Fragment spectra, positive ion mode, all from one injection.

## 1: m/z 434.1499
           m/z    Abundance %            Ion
       81.0702             50        C6H9+
      109.0650            100       C7H9O+
      126.0915             81     C7H12NO+
      133.1013             22
      143.0858             25      C11H11+
      159.0808             21     C11H11O+
      161.0963             25     C11H13O+
      166.0866             22    C9H12NO2+
      195.0573             27   C11H12ClO+
      197.0730             12   C11H14ClO+
      223.0523             19  C12H12ClO2+
      269.1542             15    C18H21O2+
      305.1305             25  C18H22ClO2+
      416.1394             46 C20H28Cl2NO4+ (H2O lost)
Call: Likely formula C20H29Cl2NO5 ([M+H]+, ion C20H30Cl2NO5+). Confidence 0.90. RT = 546 s

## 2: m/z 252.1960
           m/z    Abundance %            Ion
       84.0810             11      C5H10N+
       93.0700              9        C7H9+
      101.0599             47      C5H9O2+
      105.0700             11        C8H9+
      107.0857             16       C8H11+
      119.0857             12       C9H11+
      121.1013              9
      133.1014             10
      150.0914             18     C9H12NO+
      161.0963             13
      168.1022             13 C9H14NO2+ (C6H12 lost)
      234.1125             12
      234.1486              9
      252.1959            100 C15H26NO2+ precursor
Call: The ion is C15H26NO2+. Confidence 0.99. RT = 300 s

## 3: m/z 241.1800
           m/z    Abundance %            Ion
       81.0701             20        C6H9+
       93.0701             14        C7H9+
       95.0857             25       C7H11+
       97.0649             19       C6H9O+
      105.0699             16        C8H9+
      107.0857             16       C8H11+
      109.1013             13       C8H13+
      121.1013             32
      131.0857             26      C10H11+
      145.1013             23
      147.1170             57 C11H15+ (C3H10O3 lost)
      187.1483             62 C14H19+ (3 H2O lost)
      205.1590             17 C14H21O+ (2 H2O lost)
      223.1695            100 C14H23O2+ (H2O lost)
Call: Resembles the [M+H]+ spectrum of FA 18:2;O (m/z 297.2424); the precursor differs by -C4H8. (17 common, 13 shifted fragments) Formula C14H24O3, [M+H]+. Most simply C4H8 fewer (shorter chain), position undetermined. The formula is firmer than the structure. RT = 540 s

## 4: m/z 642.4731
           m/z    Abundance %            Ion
       81.0701              7        C6H9+
       91.0543              5        C7H7+
       93.0700              6        C7H9+
      105.0700              6        C8H9+
      107.0856              8       C8H11+
      109.1013              7       C8H13+
      131.0856              6      C10H11+
      164.1072              6    C10H14NO+
      182.1179              6   C10H16NO2+
      316.2270              6   C20H30NO2+
      524.4114              6   C34H54NO3+
      606.4533             11 C39H60NO4+ (2 H2O lost)
      624.4630             37 C39H62NO5+ (H2O lost)
      642.4736            100 C39H64NO6+ precursor
Call: The ion is C39H64NO6+. Confidence 0.97. RT = 586 s

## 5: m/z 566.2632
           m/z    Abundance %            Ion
       91.0543             45        C7H7+
       93.0700             31        C7H9+
      105.0700             40        C8H9+
      119.0858             41       C9H11+
      121.1013             52
      131.0857             43      C10H11+
      133.1013             94
      135.1170             43      C10H15+
      145.1013             36
      147.1170             76      C11H15+
      171.1171             41      C13H15+
      213.1640            100      C16H21+
      231.1747             83     C16H23O+
      534.3429             54
Call: The ion is C25H44NO11S+. Confidence 0.99. RT = 527 s

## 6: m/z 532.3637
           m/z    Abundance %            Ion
       93.0699              6        C7H9+
       95.0494              6       C6H7O+
      104.1072              7
      109.0650              6       C7H9O+
      127.0391             66      C6H7O3+
      128.0425             12
      131.0856              6      C10H11+
      145.0496             19      C6H9O4+
      145.1012              5
      146.0533              5
      184.0737              7    C9H12O4+•
      206.1537              6    C13H20NO+
      514.3529              7 C31H48NO5+ (H2O lost)
      532.3646            100 C31H50NO6+ precursor
Call: Ion formula probably C31H50NO6+. Confidence 0.82. RT = 421 s

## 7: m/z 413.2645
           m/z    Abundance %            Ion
       83.0493             43       C5H7O+
       95.0492             36       C6H7O+
       95.0856             28       C7H11+
      107.0856             32       C8H11+
      121.1012             30
      123.0805             20      C8H11O+
      139.1118             43      C9H15O+
      163.1119             38     C11H15O+
      165.0912            100    C10H13O2+
      179.1432             23     C12H19O+
      285.1848             17    C19H25O2+
      360.2177             63 C21H30NO4+ (2 H2O + NH3 lost)
      378.2282             98 C21H32NO5+ (H2O + NH3 lost)
      396.2388             49 C21H34NO6+ (NH3 lost)
Call: The ion is C21H37N2O6+. Confidence 0.97. RT = 485 s

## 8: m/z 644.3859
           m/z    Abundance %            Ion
       81.0702              9        C6H9+
       84.0446             21
       85.0287             10      C4H5O2+
       93.0700              9        C7H9+
       95.0856             22       C7H11+
      102.0551            100
      109.1013             16       C8H13+
      127.1121              9      C8H15O+
      135.0805              8      C9H11O+
      211.2060             11     C14H27O+
      212.1282             16   C11H18NO3+
      285.2426             74    C17H33O3+
      303.2536             22    C17H35O4+
      626.3855              9
Call: The ion is C29H58NO14+. Confidence 0.99. RT = 567 s

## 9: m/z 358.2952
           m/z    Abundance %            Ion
       85.0286            100      C4H5O2+
      165.0911             13    C10H13O2+
      179.1071              4    C11H15O2+
      207.1015             10
      225.1122             15
      299.2222             10 C17H31O4+ (C3H9N lost)
      309.1700             11
      358.2954             67 C20H40NO4+ precursor
Call: Level 3: CAR 13:0 | C20H39NO4 | [M+H]+. RT = 555 s

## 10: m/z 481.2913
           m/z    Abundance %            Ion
       95.0856              9       C7H11+
      107.0492              5       C7H7O+
      111.0806            100      C7H11O+
      123.0806              5      C8H11O+
      141.0911             11     C8H13O2+
      142.0866              5    C7H12NO2+
      264.1595              4   C15H22NO3+
      282.1707              7   C15H24NO4+
      300.1808             10   C15H26NO5+
      335.1969              8  C18H27N2O4+
      353.2077             50  C18H29N2O5+
      463.2811             36 C25H39N2O6+ (H2O lost)
      481.2927              7 C25H41N2O7+ precursor
Call: The ion is C25H41N2O7+. Confidence 0.97. RT = 535 s

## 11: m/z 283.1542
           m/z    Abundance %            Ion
       93.0701             38        C7H9+
      105.0701             39        C8H9+
      107.0855             39       C8H11+
      121.1014             78
      133.1013             52
      135.1169             40      C10H15+
      145.1016             46
      159.1171             43
      163.1119             55     C11H15O+
      173.1327             64
      191.1069             44 C12H15O2+ (C3H8O3 lost)
      205.1230             49 C13H17O2+ (C2H6O3 lost)
      219.1383            100 C14H19O2+ (CH2O2 + H2O lost)
      237.1480             54 C14H21O3+ (CH2O2 lost)
Call: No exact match. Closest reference: Dihydroartemisinin, CC1CCC2C(C)C(O)OC3OC4(C)CCC1C32OO4 ([M+H-H2O]+ 267.1591), shifted by +15.9949 (+O). 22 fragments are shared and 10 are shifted. Ion formula C15H23O5+. Treat the relationship as a lead only. RT = 497 s

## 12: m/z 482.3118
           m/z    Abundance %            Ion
       95.0492              5       C6H7O+
       95.0860              5       C7H11+
      107.0857              5       C8H11+
      109.1013              5       C8H13+
      123.0807              5      C8H11O+
      135.0805              5      C9H11O+
      186.1127            100    C9H16NO3+
      369.1711              5
      401.1964              6
      419.2095              5
      429.1882              8
      447.2027             14
      464.3021             23 C26H42NO6+ (H2O lost)
      482.3143             31 C26H44NO7+ precursor
Call: The ion is C26H44NO7+. Confidence 0.95. RT = 405 s

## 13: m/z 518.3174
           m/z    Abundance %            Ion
       80.0547              8
       87.0443             34      C4H7O2+
       89.0599            100      C4H9O2+
      102.0677             12
      103.0391             91      C4H7O3+
      103.0755              7     C5H11O2+
      124.0811              8
      131.0704              8     C6H11O3+
      133.0861             63
      147.0653              7     C6H11O4+
      155.0987              5
      177.1124             22     C8H17O4+
      199.1257              7
      221.1386              8    C10H21O5+
Call: Likely formula C22H44O12 ([M+NH4]+, ion C22H48NO12+). Class: Carboxylic acids and derivatives. Confidence 0.91. RT = 328 s.
Structure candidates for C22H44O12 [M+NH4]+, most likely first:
0.20 CCOC(=O)COCCOCCOCCOCCOCCOCCOCCOCCOCCO (in silico)
0.03 COC(=O)CCOCCOCCOCCOCCOCCOCCOCCOCCOCCO
0.77 something else

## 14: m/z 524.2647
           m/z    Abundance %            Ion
      147.1044              4    C10H13N+•
      148.1121              3     C10H14N+
      198.1278              5     C14H16N+
      394.2380             10   C25H32NO3+
      420.2536             23   C27H34NO3+
      436.2486             42 C27H34NO4+ (C3H4O3 lost)
      464.2433              4 C28H34NO5+ (C2H4O2 lost)
      524.2647            100 C30H38NO7+ precursor
Call: Ion formula probably C30H38NO7+. Confidence 0.69. RT = 451 s

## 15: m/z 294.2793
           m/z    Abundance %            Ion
       81.0701             30        C6H9+
       85.0650             23       C5H9O+
       95.0857             16       C7H11+
      107.0856             15       C8H11+
      109.1014              8       C8H13+
      119.0856             13       C9H11+
      121.1014              9
      123.1169             20       C9H15+
      140.1435              9      C9H18N+
      155.1432             89     C10H19O+
      171.1381             22
      245.2267             14 C18H29+ (CH7NO lost)
      262.2533            100 C18H32N+ (CH4O lost)
      294.2794             36 C19H36NO+ precursor
Call: Likely formula C19H35NO ([M+H]+, ion C19H36NO+). Confidence 0.92. RT = 506 s

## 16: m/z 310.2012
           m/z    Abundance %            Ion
       95.0855              5       C7H11+
      135.1170              5      C10H15+
      155.1067              7     C9H15O2+
      159.1169             11      C12H15+
      175.1483              6      C13H19+
      233.1541             12 C15H21O2+ (C2H7NO2 lost)
      238.1230              5
      247.1693              6 C16H23O2+ (CH5NO2 lost)
      261.1489              9 C16H21O3+ (CH7NO lost)
      265.1801            100 C16H25O3+ (CH3NO lost)
      275.1642              8 C17H23O3+ (H2O + NH3 lost)
      275.2004              7
      293.1748             15 C17H25O4+ (NH3 lost)
      293.2111              6
Call: The ion is C17H28NO4+. Confidence 0.99. RT = 565 s

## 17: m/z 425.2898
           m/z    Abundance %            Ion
       81.0701             25        C6H9+
       83.0493             15       C5H7O+
       93.0700             26        C7H9+
       95.0492             35       C6H7O+
       95.0856             20       C7H11+
      105.0701             26        C8H9+
      107.0857             21       C8H11+
      109.0650             18       C7H9O+
      109.1013            100       C8H13+
      119.0857             20       C9H11+
      121.1013             18
      123.1169             16       C9H15+
      155.0707             29
      159.1170             16      C12H15+
Call: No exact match. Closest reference: Radiclonic acid, CCC(C)CC(C)CC(CO)CC(C)C=C(C)C=C(CC(C)C(=O)O)C(=O)O ([M+H]+ 397.2949), shifted by +27.9949 (+CO). (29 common, 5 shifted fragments) Ion C24H41O6+, neutral C24H40O6. The scaffold is a hypothesis. RT = 571 s

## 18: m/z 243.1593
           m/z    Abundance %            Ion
       93.0700              5        C7H9+
       95.0856             16       C7H11+
       97.0649             26       C6H9O+
      107.0856             14       C8H11+
      113.0962             43      C7H13O+
      121.1013             14
      123.0805             29      C8H11O+
      137.0962              5      C9H13O+
      141.0911             11     C8H13O2+
      147.1169              9 C11H15+ (C2H8O4 lost)
      149.0963             18 C10H13O+ (C3H10O3 lost)
      155.1068            100 C9H15O2+ (C4H8O2 lost)
      167.1068              6 C10H15O2+ (C3H8O2 lost)
      207.1382             14 C13H19O2+ (2 H2O lost)
Call: Likely formula C13H22O4 ([M+H]+, ion C13H23O4+). Confidence 0.94. RT = 323 s

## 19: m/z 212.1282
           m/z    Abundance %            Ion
      120.0809             12 C8H10N+ (C3H8O3 lost)
      148.0758            100 C9H10NO+ (C2H8O2 lost)
      150.0915             31 C9H12NO+ (C2H6O2 lost)
      180.1021              6 C10H14NO2+ (CH4O lost)
      212.1283             11 C11H18NO3+ precursor
Call: Likely formula C11H17NO3 ([M+H]+, ion C11H18NO3+). Confidence 0.97. RT = 338 s

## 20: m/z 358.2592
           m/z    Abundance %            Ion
       81.0701              4        C6H9+
       84.0446             44      C4H6NO+
       95.0856              8       C7H11+
      102.0550             29     C4H8NO2+
      109.1013              5       C8H13+
      130.0500            100     C5H8NO3+
      148.0605             95    C5H10NO4+
Call: [M+H]+ of C19H35NO5; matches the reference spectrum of CCCCCCCCCCCCCC(=O)NC(CCC(=O)O)C(=O)O. The spectrum does not place double bonds or branches. RT = 605 s

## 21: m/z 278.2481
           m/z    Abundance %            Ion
       81.0702             11        C6H9+
       93.0700             11        C7H9+
       95.0856             12       C7H11+
      105.0700             11        C8H9+
      107.0856             13       C8H11+
      119.0857              9       C9H11+
      121.1013              8
      124.1122              8      C8H14N+
      133.1013              7
      145.1014              7
      147.1170              6      C11H15+
      159.1170              6
      260.2376             19 C18H30N+ (H2O lost)
      278.2482            100 C18H32NO+ precursor
Call: The ion is C18H32NO+. Confidence 1.00. RT = 379 s

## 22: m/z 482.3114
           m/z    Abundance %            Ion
       87.0442             12      C4H7O2+
       89.0598             31
       95.0857             10       C7H11+
      103.0391             41      C4H7O3+
      107.0856             11       C8H11+
      109.1012             10       C8H13+
      121.1012              9
      131.0704             10     C6H11O3+
      133.0861             16
      135.1169              9      C10H15+
      227.2007            100    C14H27O2+
      297.1547             23
      420.3111             10 C25H42NO4+ (CH2O3 lost)
      464.3016              9 C26H42NO6+ (H2O lost)
Call: Ion formula probably C26H44NO7+. Confidence 0.80. RT = 627 s

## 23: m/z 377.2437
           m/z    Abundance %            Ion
       83.0495              6       C5H7O+
       83.0605              6      C4H7N2+
      109.0650              6       C7H9O+
      129.0548              7      C6H9O3+
      167.1433              7     C11H19O+
      175.1238              7    C11H15N2+
      313.1440              7
      327.2071             15 C20H27N2O2+ (CH6O2 lost)
      331.1541              7
      341.1757              6
      359.1480             10
      359.1877              8
      359.2332             49 C21H31N2O3+ (H2O lost)
      377.2441            100 C21H33N2O4+ precursor
Call: Likely formula C21H32N2O4 ([M+H]+, ion C21H33N2O4+). Confidence 0.85. RT = 359 s

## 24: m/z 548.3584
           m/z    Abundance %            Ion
      104.1071            100     C5H14NO+
      132.1021             19    C6H14NO2+
      548.3588             59 C31H50NO7+ precursor
Call: Ion formula probably C31H50NO7+. This ion alone may not settle the call. Confidence 0.78. RT = 579 s

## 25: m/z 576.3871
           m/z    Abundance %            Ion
      232.1673              4  C13H23NNaO+
      293.1726             18  C15H26NaO4+
      306.2042              4 C16H29NNaO3+
      419.2767              4  C23H40NaO5+
      502.3509             44 C28H49NNaO5+ (C3H6O2 lost)
      576.3884            100 C31H55NNaO7+ precursor
Call: Likely formula C31H55NO7 ([M+Na]+, ion C31H55NNaO7+). Confidence 0.93. RT = 473 s.
Structure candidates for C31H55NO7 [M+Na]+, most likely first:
0.06 CCC(=O)OC(CC(OC)C(C)CCC(OC(=O)C1CCCC1)C(C)C(OC)C(C)C=CN(C)C=O)C(C)C
0.04 CCC(=O)OC(CC(OC)C(C)CCC(OC(=O)C(C)C)C(C)C(OC)C(C)C=CN1CCCC1=O)C(C)C
0.90 something else

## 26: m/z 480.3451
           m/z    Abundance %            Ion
       86.0966              9      C5H12N+
      104.1071            100     C5H14NO+
      125.0000              5     C2H6O4P+
      184.0736             12   C5H15NO4P+
      407.1022              4
      480.3457             19 C24H51NO6P+ precursor
Call: The ion is C24H51NO6P+. Confidence 1.00. RT = 588 s

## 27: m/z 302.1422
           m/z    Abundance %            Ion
       79.0545             22        C6H7+
       81.0701             22        C6H9+
       91.0543             13
       93.0700             70        C7H9+
       95.0856             14       C7H11+
      107.0856             36       C8H11+
      126.0220            100    C2H8NO3S+
      133.1013             22
      135.0806             16
      135.1169             75      C10H15+
      149.1326             38      C11H17+
      159.1170             23      C12H15+
      177.1275             89     C12H17O+
      302.1395             19 C14H24NO4S+ precursor
Call: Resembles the [M+H]+ spectrum of FA 18:3 amide of taurine (m/z 386.2360); the precursor differs by -C6H12. 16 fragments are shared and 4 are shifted. So [M+H]+ of C14H23NO4S. The scaffold is a hypothesis. RT = 437 s

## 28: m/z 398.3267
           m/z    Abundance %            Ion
       85.0286            100      C4H5O2+
       91.0543              9        C7H7+
       93.0700              7        C7H9+
      105.0700              6        C8H9+
      117.0699              9        C9H9+
      119.0856              6       C9H11+
      121.1013              6
      131.0856              7      C10H11+
      133.1013             11
      157.1012              6      C12H13+
      161.0962             12     C11H13O+
      183.1170              6      C14H15+
      201.1275              6     C14H17O+
      398.3269             63 C23H44NO4+ precursor
Call: Level 3: CAR 16:1 | C23H43NO4 | [M+H]+. RT = 583 s

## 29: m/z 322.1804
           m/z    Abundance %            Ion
       89.0598              7
      151.0967              6
      271.1362              4
      278.1907            100 C20H24N+ (CO2 lost)
      286.1593              7 C21H20N+ (2 H2O lost)
      304.1696             13 C21H22NO+ (H2O lost)
      304.2349             11
Call: Likely formula C21H23NO2 ([M+H]+, ion C21H24NO2+). Confidence 0.95. RT = 618 s

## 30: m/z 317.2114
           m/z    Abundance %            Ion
       93.0700             83        C7H9+
       95.0857             62       C7H11+
       97.0650             66       C6H9O+
      105.0699             61        C8H9+
      107.0856             75       C8H11+
      119.0857             70       C9H11+
      145.1012             81
      157.1016             60      C12H13+
      187.1123             57     C13H15O+
      249.1857             59
      271.1695             60
      299.1643             67
      299.2008             99 C20H27O2+ (H2O lost)
      317.2111            100 C20H29O3+ precursor
Call: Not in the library, but it fragments like Damsin (C=C1C(=O)OC2C1CCC(C)C1CCC(=O)C12C) offset by +68.0626 = +C5H8. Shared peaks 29, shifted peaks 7. Formula C20H28O3, [M+H]+. The link is tentative. RT = 551 s

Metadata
Source given for the study: Ocean Environmental Samples
Acquired on: Q Exactive
Run details: method: Q Exactive
Study: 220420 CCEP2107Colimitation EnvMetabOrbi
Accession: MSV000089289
